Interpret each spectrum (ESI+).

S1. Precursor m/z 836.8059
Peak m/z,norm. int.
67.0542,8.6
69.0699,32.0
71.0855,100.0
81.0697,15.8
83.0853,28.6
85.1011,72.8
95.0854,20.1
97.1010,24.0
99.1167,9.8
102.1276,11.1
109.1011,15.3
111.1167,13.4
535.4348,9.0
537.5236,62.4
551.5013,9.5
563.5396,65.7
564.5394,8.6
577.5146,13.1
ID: Likely formula C53H102O5 ([M+NH4]+, ion C53H106NO5+). Class: Glycerolipids. Collision energy 27.5.
Annotated peaks: 563.5396: C37H71O3+; 551.5013: C35H67O4+; 537.5236: C35H69O3+; 111.1167: C8H15+; 109.1011: C8H13+; 99.1167: C7H15+; 97.1010: C7H13+; 95.0854: C7H11+; 85.1011: C6H13+; 83.0853: C6H11+; 81.0697: C6H9+; 71.0855: C5H11+; 69.0699: C5H9+; 67.0542: C5H7+

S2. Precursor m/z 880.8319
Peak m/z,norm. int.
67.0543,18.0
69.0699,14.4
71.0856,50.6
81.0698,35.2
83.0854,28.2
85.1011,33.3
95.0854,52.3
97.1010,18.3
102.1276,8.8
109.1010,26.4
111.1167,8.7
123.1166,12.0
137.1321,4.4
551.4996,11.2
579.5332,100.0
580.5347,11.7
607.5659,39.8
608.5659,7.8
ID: [M+NH4]+ of TG 52:0, C55H106O6 (rule-based lipid annotation). Collision energy 27.5.
Annotated peaks: 607.5659: C39H75O4+; 579.5332: C37H71O4+; 137.1321: C10H17+; 111.1167: C8H15+; 109.1010: C8H13+; 102.1276: C6H16N+; 97.1010: C7H13+; 95.0854: C7H11+; 85.1011: C6H13+; 83.0854: C6H11+; 81.0698: C6H9+; 71.0856: C5H11+; 69.0699: C5H9+; 67.0543: C5H7+

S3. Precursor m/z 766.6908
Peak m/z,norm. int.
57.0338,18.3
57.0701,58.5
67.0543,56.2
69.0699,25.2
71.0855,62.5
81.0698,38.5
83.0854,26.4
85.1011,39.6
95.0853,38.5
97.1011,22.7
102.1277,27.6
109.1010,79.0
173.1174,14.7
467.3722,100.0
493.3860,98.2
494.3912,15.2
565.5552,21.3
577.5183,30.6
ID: Composition C47H92NO6+; not identified further. Class: Glycerolipids. Collision energy 27.5.
Annotated peaks: 577.5183: C37H69O4+; 565.5552: C37H73O3+; 467.3722: C28H51O5+; 173.1174: C9H17O3+; 109.1010: C8H13+; 97.1011: C7H13+; 95.0853: C7H11+; 85.1011: C6H13+; 83.0854: C6H11+; 81.0698: C6H9+; 71.0855: C5H11+; 69.0699: C5H9+; 67.0543: C5H7+; 57.0701: C4H9+; 57.0338: C3H5O+

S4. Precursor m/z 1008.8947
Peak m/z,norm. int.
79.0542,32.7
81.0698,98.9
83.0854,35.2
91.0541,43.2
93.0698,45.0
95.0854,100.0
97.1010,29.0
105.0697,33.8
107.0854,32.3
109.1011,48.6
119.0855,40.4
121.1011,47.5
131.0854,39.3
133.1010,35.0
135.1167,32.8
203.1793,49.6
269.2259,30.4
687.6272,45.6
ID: Composition C65H118NO6+; not identified further. Class: Glycerolipids. Collision energy 27.5.
Annotated peaks: 687.6272: C45H83O4+; 269.2259: C20H29+; 203.1793: C15H23+; 135.1167: C10H15+; 133.1010: C10H13+; 131.0854: C10H11+; 119.0855: C9H11+; 109.1011: C8H13+; 107.0854: C8H11+; 105.0697: C8H9+; 97.1010: C7H13+; 95.0854: C7H11+; 93.0698: C7H9+; 91.0541: C7H7+; 83.0854: C6H11+; 81.0698: C6H9+; 79.0542: C6H7+

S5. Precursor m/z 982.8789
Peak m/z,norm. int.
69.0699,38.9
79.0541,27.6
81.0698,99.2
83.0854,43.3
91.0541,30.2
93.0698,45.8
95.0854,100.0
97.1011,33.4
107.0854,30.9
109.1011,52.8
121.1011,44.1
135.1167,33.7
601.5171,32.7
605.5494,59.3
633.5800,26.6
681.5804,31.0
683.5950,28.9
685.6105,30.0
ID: triacylglycerol; TG 60:5; C63H112O6; [M+NH4]+. Collision energy 27.5.
Annotated peaks: 685.6105: C45H81O4+; 683.5950: C45H79O4+; 681.5804: C45H77O4+; 633.5800: C41H77O4+; 605.5494: C39H73O4+; 601.5171: C39H69O4+; 135.1167: C10H15+; 109.1011: C8H13+; 107.0854: C8H11+; 97.1011: C7H13+; 95.0854: C7H11+; 93.0698: C7H9+; 91.0541: C7H7+; 83.0854: C6H11+; 81.0698: C6H9+; 79.0541: C6H7+; 69.0699: C5H9+

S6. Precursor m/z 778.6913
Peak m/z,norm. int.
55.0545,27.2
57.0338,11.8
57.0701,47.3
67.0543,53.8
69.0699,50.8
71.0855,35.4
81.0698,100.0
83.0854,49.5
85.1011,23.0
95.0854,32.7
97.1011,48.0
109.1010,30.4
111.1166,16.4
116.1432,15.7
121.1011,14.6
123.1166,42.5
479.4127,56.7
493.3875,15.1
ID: Likely formula C48H88O6 ([M+NH4]+, ion C48H92NO6+). Class: Glycerolipids. Collision energy 27.5.
Annotated peaks: 493.3875: C30H53O5+; 111.1166: C8H15+; 109.1010: C8H13+; 97.1011: C7H13+; 95.0854: C7H11+; 85.1011: C6H13+; 83.0854: C6H11+; 81.0698: C6H9+; 71.0855: C5H11+; 69.0699: C5H9+; 67.0543: C5H7+; 57.0701: C4H9+; 57.0338: C3H5O+; 55.0545: C4H7+

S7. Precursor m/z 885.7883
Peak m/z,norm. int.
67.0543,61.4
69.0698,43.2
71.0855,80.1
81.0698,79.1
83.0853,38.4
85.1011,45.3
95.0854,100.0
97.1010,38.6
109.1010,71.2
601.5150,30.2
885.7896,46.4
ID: Best ion formula, uncertain: C55H106NaO6+. Collision energy 27.5.
Annotated peaks: 885.7896: C55H106NaO6+ precursor; 601.5150: C37H70NaO4+; 109.1010: C8H13+; 97.1010: C7H13+; 95.0854: C7H11+; 85.1011: C6H13+; 83.0853: C6H11+; 81.0698: C6H9+; 71.0855: C5H11+; 69.0698: C5H9+; 67.0543: C5H7+

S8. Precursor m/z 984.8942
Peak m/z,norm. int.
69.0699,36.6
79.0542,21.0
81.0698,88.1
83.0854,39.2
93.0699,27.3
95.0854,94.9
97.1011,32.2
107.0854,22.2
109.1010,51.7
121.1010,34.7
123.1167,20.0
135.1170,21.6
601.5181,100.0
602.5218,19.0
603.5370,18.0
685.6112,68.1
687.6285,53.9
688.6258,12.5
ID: Lipid: TG 60:4 (C63H114O6, [M+NH4]+). Only the total of carbons and double bonds is known. Collision energy 27.5.
Annotated peaks: 687.6285: C45H83O4+; 685.6112: C45H81O4+; 601.5181: C39H69O4+; 135.1170: C10H15+; 109.1010: C8H13+; 107.0854: C8H11+; 97.1011: C7H13+; 95.0854: C7H11+; 93.0699: C7H9+; 83.0854: C6H11+; 81.0698: C6H9+; 79.0542: C6H7+; 69.0699: C5H9+

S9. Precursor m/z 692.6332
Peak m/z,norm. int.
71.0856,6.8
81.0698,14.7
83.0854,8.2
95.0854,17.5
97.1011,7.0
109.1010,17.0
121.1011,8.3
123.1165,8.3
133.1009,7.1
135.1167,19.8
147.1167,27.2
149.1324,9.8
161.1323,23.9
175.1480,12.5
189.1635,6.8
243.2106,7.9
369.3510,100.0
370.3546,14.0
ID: Fragments are those of a cholesteryl ester. Mass fits CE 20:3, C47H78O2, as [M+NH4]+. Collision energy 27.5.
Annotated peaks: 369.3510: C27H45+; 243.2106: C18H27+; 189.1635: C14H21+; 175.1480: C13H19+; 161.1323: C12H17+; 149.1324: C11H17+; 147.1167: C11H15+; 135.1167: C10H15+; 133.1009: C10H13+; 109.1010: C8H13+; 97.1011: C7H13+; 95.0854: C7H11+; 83.0854: C6H11+; 81.0698: C6H9+; 71.0856: C5H11+

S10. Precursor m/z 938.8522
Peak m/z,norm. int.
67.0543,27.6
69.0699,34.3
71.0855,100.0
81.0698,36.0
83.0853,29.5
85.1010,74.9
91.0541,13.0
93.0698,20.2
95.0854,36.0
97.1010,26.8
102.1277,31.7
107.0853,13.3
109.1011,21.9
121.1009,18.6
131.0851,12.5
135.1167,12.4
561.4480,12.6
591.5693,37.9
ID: Composition C61H112NO5+; not identified further. This ion alone may not settle the call. Collision energy 27.5.
Annotated peaks: 591.5693: C39H75O3+; 135.1167: C10H15+; 131.0851: C10H11+; 109.1011: C8H13+; 107.0853: C8H11+; 102.1277: C6H16N+; 97.1010: C7H13+; 95.0854: C7H11+; 93.0698: C7H9+; 91.0541: C7H7+; 85.1010: C6H13+; 83.0853: C6H11+; 81.0698: C6H9+; 71.0855: C5H11+; 69.0699: C5H9+; 67.0543: C5H7+

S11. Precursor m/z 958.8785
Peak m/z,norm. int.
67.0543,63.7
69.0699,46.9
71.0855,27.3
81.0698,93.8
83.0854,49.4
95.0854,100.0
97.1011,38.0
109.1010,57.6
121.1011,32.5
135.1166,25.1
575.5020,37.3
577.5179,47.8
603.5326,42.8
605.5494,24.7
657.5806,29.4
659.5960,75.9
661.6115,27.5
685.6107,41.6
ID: Composition C61H116NO6+; not identified further. Class: Glycerolipids. Collision energy 27.5.
Annotated peaks: 685.6107: C45H81O4+; 661.6115: C43H81O4+; 659.5960: C43H79O4+; 657.5806: C43H77O4+; 605.5494: C39H73O4+; 603.5326: C39H71O4+; 577.5179: C37H69O4+; 575.5020: C37H67O4+; 135.1166: C10H15+; 109.1010: C8H13+; 97.1011: C7H13+; 95.0854: C7H11+; 83.0854: C6H11+; 81.0698: C6H9+; 71.0855: C5H11+; 69.0699: C5H9+; 67.0543: C5H7+

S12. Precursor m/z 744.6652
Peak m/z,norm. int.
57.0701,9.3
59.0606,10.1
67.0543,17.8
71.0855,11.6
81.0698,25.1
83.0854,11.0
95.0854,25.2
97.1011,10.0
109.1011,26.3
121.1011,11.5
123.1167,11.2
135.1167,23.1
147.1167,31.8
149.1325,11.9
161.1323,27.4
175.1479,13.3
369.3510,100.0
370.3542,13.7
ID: Lipid: CE 24:5 (C51H82O2, [M+NH4]+). Collision energy 27.5.
Annotated peaks: 369.3510: C27H45+; 175.1479: C13H19+; 161.1323: C12H17+; 149.1325: C11H17+; 147.1167: C11H15+; 135.1167: C10H15+; 109.1011: C8H13+; 97.1011: C7H13+; 95.0854: C7H11+; 83.0854: C6H11+; 81.0698: C6H9+; 71.0855: C5H11+; 67.0543: C5H7+; 57.0701: C4H9+

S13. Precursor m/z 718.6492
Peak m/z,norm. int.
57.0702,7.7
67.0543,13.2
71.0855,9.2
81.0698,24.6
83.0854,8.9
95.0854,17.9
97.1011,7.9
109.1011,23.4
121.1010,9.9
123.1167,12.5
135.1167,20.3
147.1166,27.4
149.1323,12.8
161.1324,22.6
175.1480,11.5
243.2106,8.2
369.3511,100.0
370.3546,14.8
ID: cholesteryl ester; CE 22:4; C49H80O2; [M+NH4]+. Collision energy 27.5.
Annotated peaks: 369.3511: C27H45+; 243.2106: C18H27+; 175.1480: C13H19+; 161.1324: C12H17+; 149.1323: C11H17+; 147.1166: C11H15+; 135.1167: C10H15+; 109.1011: C8H13+; 97.1011: C7H13+; 95.0854: C7H11+; 83.0854: C6H11+; 81.0698: C6H9+; 71.0855: C5H11+; 67.0543: C5H7+; 57.0702: C4H9+

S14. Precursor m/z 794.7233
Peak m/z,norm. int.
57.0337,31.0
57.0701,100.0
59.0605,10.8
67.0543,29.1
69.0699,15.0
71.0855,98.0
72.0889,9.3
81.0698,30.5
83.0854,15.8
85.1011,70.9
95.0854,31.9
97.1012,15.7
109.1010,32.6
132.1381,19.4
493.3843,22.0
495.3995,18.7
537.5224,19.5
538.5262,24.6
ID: Best ion formula, uncertain: C49H96NO6+. Collision energy 27.5.
Annotated peaks: 537.5224: C35H69O3+; 109.1010: C8H13+; 97.1012: C7H13+; 95.0854: C7H11+; 85.1011: C6H13+; 83.0854: C6H11+; 81.0698: C6H9+; 71.0855: C5H11+; 69.0699: C5H9+; 67.0543: C5H7+; 57.0701: C4H9+; 57.0337: C3H5O+

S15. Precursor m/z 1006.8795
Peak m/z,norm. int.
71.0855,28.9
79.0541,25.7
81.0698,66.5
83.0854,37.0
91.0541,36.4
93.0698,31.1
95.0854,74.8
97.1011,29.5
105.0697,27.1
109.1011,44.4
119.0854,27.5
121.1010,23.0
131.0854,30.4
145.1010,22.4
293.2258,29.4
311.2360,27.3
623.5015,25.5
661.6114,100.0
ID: Composition C65H116NO6+; not identified further. Class: Glycerolipids. Collision energy 27.5.
Annotated peaks: 661.6114: C43H81O4+; 623.5015: C41H67O4+; 311.2360: C22H31O+; 293.2258: C22H29+; 145.1010: C11H13+; 131.0854: C10H11+; 119.0854: C9H11+; 109.1011: C8H13+; 105.0697: C8H9+; 97.1011: C7H13+; 95.0854: C7H11+; 93.0698: C7H9+; 91.0541: C7H7+; 83.0854: C6H11+; 81.0698: C6H9+; 79.0541: C6H7+; 71.0855: C5H11+

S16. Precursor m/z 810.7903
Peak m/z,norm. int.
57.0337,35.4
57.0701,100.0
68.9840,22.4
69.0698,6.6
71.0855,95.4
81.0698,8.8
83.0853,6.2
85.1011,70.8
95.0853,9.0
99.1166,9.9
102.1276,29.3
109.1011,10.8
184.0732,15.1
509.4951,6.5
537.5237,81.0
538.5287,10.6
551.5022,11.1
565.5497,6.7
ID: Composition C51H104NO5+; not identified further. Class: Glycerolipids. Collision energy 27.5.
Annotated peaks: 537.5237: C35H69O3+; 109.1011: C8H13+; 99.1166: C7H15+; 95.0853: C7H11+; 85.1011: C6H13+; 83.0853: C6H11+; 81.0698: C6H9+; 71.0855: C5H11+; 69.0698: C5H9+; 57.0701: C4H9+; 57.0337: C3H5O+

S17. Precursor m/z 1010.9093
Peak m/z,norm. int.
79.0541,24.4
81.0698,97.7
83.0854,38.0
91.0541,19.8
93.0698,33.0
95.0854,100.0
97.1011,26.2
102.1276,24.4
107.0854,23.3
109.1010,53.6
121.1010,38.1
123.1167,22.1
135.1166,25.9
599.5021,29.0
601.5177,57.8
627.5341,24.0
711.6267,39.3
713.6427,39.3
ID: Composition C65H120NO6+; not identified further. Class: Glycerolipids. Collision energy 27.5.
Annotated peaks: 713.6427: C47H85O4+; 711.6267: C47H83O4+; 627.5341: C41H71O4+; 601.5177: C39H69O4+; 599.5021: C39H67O4+; 135.1166: C10H15+; 109.1010: C8H13+; 107.0854: C8H11+; 97.1011: C7H13+; 95.0854: C7H11+; 93.0698: C7H9+; 91.0541: C7H7+; 83.0854: C6H11+; 81.0698: C6H9+; 79.0541: C6H7+

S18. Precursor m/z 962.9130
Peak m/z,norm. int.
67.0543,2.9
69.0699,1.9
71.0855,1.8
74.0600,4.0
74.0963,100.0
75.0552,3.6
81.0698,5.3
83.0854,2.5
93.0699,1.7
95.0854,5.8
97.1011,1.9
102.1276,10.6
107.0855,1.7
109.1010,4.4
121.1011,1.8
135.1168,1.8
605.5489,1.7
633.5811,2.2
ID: Composition C61H120NO6+; not identified further. Class: Glycerolipids. Collision energy 27.5.
Annotated peaks: 109.1010: C8H13+; 95.0854: C7H11+; 81.0698: C6H9+

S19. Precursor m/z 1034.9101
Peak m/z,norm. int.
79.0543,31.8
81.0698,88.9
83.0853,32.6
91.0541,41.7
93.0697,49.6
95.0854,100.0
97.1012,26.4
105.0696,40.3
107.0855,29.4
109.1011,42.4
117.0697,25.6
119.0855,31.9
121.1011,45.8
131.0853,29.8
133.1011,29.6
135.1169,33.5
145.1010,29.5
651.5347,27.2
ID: Composition C67H120NO6+; not identified further. Class: Glycerolipids. Collision energy 27.5.
Annotated peaks: 651.5347: C43H71O4+; 145.1010: C11H13+; 135.1169: C10H15+; 133.1011: C10H13+; 131.0853: C10H11+; 119.0855: C9H11+; 117.0697: C9H9+; 109.1011: C8H13+; 107.0855: C8H11+; 105.0696: C8H9+; 97.1012: C7H13+; 95.0854: C7H11+; 93.0697: C7H9+; 91.0541: C7H7+; 83.0853: C6H11+; 81.0698: C6H9+; 79.0543: C6H7+

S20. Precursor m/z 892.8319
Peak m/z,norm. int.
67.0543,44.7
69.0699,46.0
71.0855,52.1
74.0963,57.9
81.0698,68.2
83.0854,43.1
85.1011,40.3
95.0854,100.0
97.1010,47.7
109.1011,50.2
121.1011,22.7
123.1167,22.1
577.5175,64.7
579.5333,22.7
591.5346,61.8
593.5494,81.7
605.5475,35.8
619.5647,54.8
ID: Composition C56H110NO6+; not identified further. Class: Glycerolipids. Collision energy 27.5.
Annotated peaks: 619.5647: C40H75O4+; 593.5494: C38H73O4+; 591.5346: C38H71O4+; 579.5333: C37H71O4+; 577.5175: C37H69O4+; 109.1011: C8H13+; 97.1010: C7H13+; 95.0854: C7H11+; 85.1011: C6H13+; 83.0854: C6H11+; 81.0698: C6H9+; 71.0855: C5H11+; 69.0699: C5H9+; 67.0543: C5H7+

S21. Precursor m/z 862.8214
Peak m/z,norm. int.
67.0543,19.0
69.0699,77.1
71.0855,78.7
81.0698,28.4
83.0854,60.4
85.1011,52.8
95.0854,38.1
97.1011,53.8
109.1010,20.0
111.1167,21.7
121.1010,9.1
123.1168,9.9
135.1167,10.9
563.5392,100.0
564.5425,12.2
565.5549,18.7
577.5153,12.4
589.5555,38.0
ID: Likely formula C55H104O5 ([M+NH4]+, ion C55H108NO5+). Class: Glycerolipids. Collision energy 27.5.
Annotated peaks: 589.5555: C39H73O3+; 565.5549: C37H73O3+; 563.5392: C37H71O3+; 135.1167: C10H15+; 111.1167: C8H15+; 109.1010: C8H13+; 97.1011: C7H13+; 95.0854: C7H11+; 85.1011: C6H13+; 83.0854: C6H11+; 81.0698: C6H9+; 71.0855: C5H11+; 69.0699: C5H9+; 67.0543: C5H7+

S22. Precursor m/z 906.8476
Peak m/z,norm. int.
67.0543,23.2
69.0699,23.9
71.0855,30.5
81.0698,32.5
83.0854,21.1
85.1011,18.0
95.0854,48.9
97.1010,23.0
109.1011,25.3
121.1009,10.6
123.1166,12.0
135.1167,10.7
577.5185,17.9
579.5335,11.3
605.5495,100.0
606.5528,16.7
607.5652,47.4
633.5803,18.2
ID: [M+NH4]+ of TG 54:1, C57H108O6 (rule-based lipid annotation). Collision energy 27.5.
Annotated peaks: 633.5803: C41H77O4+; 607.5652: C39H75O4+; 605.5495: C39H73O4+; 579.5335: C37H71O4+; 577.5185: C37H69O4+; 135.1167: C10H15+; 109.1011: C8H13+; 97.1010: C7H13+; 95.0854: C7H11+; 85.1011: C6H13+; 83.0854: C6H11+; 81.0698: C6H9+; 71.0855: C5H11+; 69.0699: C5H9+; 67.0543: C5H7+

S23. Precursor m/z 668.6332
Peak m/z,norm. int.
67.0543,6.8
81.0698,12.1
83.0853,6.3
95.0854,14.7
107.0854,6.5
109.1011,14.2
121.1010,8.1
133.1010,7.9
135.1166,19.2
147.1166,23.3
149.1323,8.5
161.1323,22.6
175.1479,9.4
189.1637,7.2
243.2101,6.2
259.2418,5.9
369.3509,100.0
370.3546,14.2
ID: cholesteryl ester; CE 18:1; C45H78O2; [M+NH4]+. Collision energy 27.5.
Annotated peaks: 369.3509: C27H45+; 259.2418: C19H31+; 243.2101: C18H27+; 189.1637: C14H21+; 175.1479: C13H19+; 161.1323: C12H17+; 149.1323: C11H17+; 147.1166: C11H15+; 135.1166: C10H15+; 133.1010: C10H13+; 109.1011: C8H13+; 107.0854: C8H11+; 95.0854: C7H11+; 83.0853: C6H11+; 81.0698: C6H9+; 67.0543: C5H7+

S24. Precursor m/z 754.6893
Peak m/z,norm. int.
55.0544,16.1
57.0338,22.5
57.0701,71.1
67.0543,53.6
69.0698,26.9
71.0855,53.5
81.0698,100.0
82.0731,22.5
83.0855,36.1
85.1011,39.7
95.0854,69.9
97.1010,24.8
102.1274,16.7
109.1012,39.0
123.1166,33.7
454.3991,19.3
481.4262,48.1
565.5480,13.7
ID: Best ion formula, uncertain: C46H92NO6+. Collision energy 27.5.
Annotated peaks: 109.1012: C8H13+; 97.1010: C7H13+; 95.0854: C7H11+; 85.1011: C6H13+; 83.0855: C6H11+; 81.0698: C6H9+; 71.0855: C5H11+; 69.0698: C5H9+; 67.0543: C5H7+; 57.0701: C4H9+; 57.0338: C3H5O+; 55.0544: C4H7+

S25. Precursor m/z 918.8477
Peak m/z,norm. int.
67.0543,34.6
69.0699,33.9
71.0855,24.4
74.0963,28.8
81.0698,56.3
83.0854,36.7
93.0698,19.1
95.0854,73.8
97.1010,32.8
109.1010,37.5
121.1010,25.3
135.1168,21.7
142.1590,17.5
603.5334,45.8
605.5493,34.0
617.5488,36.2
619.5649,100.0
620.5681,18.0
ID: Composition C58H112NO6+; not identified further. Class: Glycerolipids. Collision energy 27.5.
Annotated peaks: 619.5649: C40H75O4+; 617.5488: C40H73O4+; 605.5493: C39H73O4+; 603.5334: C39H71O4+; 135.1168: C10H15+; 109.1010: C8H13+; 97.1010: C7H13+; 95.0854: C7H11+; 93.0698: C7H9+; 83.0854: C6H11+; 81.0698: C6H9+; 71.0855: C5H11+; 69.0699: C5H9+; 67.0543: C5H7+

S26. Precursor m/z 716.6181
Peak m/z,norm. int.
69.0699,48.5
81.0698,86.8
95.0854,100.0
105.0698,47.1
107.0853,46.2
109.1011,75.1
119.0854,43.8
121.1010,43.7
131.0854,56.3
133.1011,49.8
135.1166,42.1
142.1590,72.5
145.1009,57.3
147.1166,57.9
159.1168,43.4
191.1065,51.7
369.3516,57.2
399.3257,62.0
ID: Best ion formula, uncertain: C45H82NO5+. Collision energy 27.5.
Annotated peaks: 399.3257: C27H43O2+; 369.3516: C27H45+; 191.1065: C12H15O2+; 159.1168: C12H15+; 147.1166: C11H15+; 145.1009: C11H13+; 135.1166: C10H15+; 133.1011: C10H13+; 131.0854: C10H11+; 119.0854: C9H11+; 109.1011: C8H13+; 107.0853: C8H11+; 105.0698: C8H9+; 95.0854: C7H11+; 81.0698: C6H9+; 69.0699: C5H9+

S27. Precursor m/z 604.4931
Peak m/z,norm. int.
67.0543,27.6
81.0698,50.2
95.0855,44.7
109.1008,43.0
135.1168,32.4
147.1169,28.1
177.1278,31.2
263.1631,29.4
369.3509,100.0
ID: Best ion formula, uncertain: C37H66NO5+. Collision energy 27.5.
Annotated peaks: 369.3509: C27H45+; 263.1631: C16H23O3+; 177.1278: C12H17O+; 147.1169: C11H15+; 135.1168: C10H15+; 109.1008: C8H13+; 95.0855: C7H11+; 81.0698: C6H9+; 67.0543: C5H7+

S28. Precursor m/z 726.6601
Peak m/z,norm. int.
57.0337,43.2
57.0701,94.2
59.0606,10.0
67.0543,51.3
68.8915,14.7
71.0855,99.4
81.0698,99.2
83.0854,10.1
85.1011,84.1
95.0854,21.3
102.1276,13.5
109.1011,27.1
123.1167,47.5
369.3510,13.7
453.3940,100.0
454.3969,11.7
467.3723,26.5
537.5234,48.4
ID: Composition C44H88NO6+; not identified further. Class: Glycerolipids. Collision energy 27.5.
Annotated peaks: 537.5234: C35H69O3+; 453.3940: C28H53O4+; 369.3510: C27H45+; 109.1011: C8H13+; 95.0854: C7H11+; 85.1011: C6H13+; 83.0854: C6H11+; 81.0698: C6H9+; 71.0855: C5H11+; 67.0543: C5H7+; 57.0701: C4H9+; 57.0337: C3H5O+

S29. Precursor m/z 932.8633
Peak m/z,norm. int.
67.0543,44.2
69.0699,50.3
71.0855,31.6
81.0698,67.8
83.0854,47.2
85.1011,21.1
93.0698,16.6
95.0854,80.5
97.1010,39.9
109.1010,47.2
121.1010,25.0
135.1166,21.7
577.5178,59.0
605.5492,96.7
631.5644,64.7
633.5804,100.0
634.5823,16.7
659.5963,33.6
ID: Lipid: TG 56:2 (C59H110O6, [M+NH4]+). Only the total of carbons and double bonds is known. Collision energy 27.5.
Annotated peaks: 659.5963: C43H79O4+; 633.5804: C41H77O4+; 631.5644: C41H75O4+; 605.5492: C39H73O4+; 577.5178: C37H69O4+; 135.1166: C10H15+; 109.1010: C8H13+; 97.1010: C7H13+; 95.0854: C7H11+; 93.0698: C7H9+; 85.1011: C6H13+; 83.0854: C6H11+; 81.0698: C6H9+; 71.0855: C5H11+; 69.0699: C5H9+; 67.0543: C5H7+
